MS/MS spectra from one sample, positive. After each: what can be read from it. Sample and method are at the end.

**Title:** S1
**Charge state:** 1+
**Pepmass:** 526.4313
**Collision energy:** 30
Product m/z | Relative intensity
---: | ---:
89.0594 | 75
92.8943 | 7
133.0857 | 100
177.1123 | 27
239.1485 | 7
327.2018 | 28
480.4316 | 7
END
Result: Ion C27H60NO8+, likely [M+NH4]+ of C27H56O8; structure open. Class: Organooxygen compounds. Confidence 0.98. It comes off at 22.3 min.
Ranked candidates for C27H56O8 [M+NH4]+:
  CCCCCCCCCCCCCOCCOCCOCCOCCOCCOCCOCCO: 0.19
  CCCCCCCCCCCC(C)OCCOCCOCCOCCOCCOCCOCCO (in silico): 0.10
  not listed: 0.71
Peak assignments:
  m/z 239.1485 C10H23O6+

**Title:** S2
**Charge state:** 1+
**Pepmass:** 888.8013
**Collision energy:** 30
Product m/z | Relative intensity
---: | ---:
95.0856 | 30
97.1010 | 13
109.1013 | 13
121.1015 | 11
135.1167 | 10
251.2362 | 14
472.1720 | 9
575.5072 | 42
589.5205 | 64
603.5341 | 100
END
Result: Level 3: TG 53:3 | C56H102O6 | [M+NH4]+. It comes off at 22.3 min.
Peak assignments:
  m/z 603.5341 C39H71O4+
  m/z 251.2362 C17H31O+
  m/z 135.1167 C10H15+
  m/z 121.1015 C9H13+
  m/z 109.1013 C8H13+
  m/z 97.1010 C7H13+
  m/z 95.0856 C7H11+

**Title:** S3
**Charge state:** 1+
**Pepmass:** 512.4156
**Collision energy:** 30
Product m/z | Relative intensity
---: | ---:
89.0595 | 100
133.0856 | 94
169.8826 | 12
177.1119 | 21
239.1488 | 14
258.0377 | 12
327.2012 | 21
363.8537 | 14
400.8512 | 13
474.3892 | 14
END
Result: Ion C26H58NO8+, likely [M+NH4]+ of C26H54O8; structure open. Class: Organooxygen compounds. Confidence 0.93. It comes off at 22.3 min.
Ranked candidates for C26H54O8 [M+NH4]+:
  Dodecylheptaglycol, CCCCCCCCCCCCOCCOCCOCCOCCOCCOCCOCCO: 0.30
  CCCCCCCCCCC(C)OCCOCCOCCOCCOCCOCCOCCO (in silico): 0.05
  not listed: 0.65
Peak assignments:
  m/z 327.2012 C14H31O8+
  m/z 239.1488 C10H23O6+
  m/z 177.1119 C8H17O4+
  m/z 133.0856 C6H13O3+
  m/z 89.0595 C4H9O2+

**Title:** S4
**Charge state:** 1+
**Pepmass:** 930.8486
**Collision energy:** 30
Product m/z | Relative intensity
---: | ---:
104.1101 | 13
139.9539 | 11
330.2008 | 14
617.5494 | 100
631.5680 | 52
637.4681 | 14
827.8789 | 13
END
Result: triacylglycerol; TG 56:3; C59H108O6; [M+NH4]+. It comes off at 22.3 min.
Peak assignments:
  m/z 617.5494 C40H73O4+

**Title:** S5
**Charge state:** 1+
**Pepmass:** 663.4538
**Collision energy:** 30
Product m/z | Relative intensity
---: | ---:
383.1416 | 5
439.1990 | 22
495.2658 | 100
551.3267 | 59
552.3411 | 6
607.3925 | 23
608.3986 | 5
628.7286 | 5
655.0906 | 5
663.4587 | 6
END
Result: Neutral formula C42H63O4P ([M+H]+); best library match Tris(2,4-di-tert-butylphenyl)phosphate, SMILES CC(C)(C)c1ccc(OP(=O)(Oc2ccc(C(C)(C)C)cc2C(C)(C)C)Oc2ccc(C(C)(C)C)cc2C(C)(C)C)c(C(C)(C)C)c1. (Organic acids and derivatives > Organic phosphoric acids and derivatives). It comes off at 22.3 min.
Peak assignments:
  m/z 663.4587 precursor
  m/z 551.3267 C34H48O4P+
  m/z 495.2658 C30H40O4P+

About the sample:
Sample origin: Caenorhabditis elegans
Mass spectrometer: Thermo Orbitrap ID-X Tribrid
Sample: medium: NGM plates with OP50, 51 mM NaCl; method: positive mode lipidomics, C18; time: day 1 adult; genotype: wild type; material: whole worms (day 1 adults); chromatography: Reversed phase; Thermo Accucore Vanquish C18+ UHPLC (100 x 2.1mm, 1.5um)
Data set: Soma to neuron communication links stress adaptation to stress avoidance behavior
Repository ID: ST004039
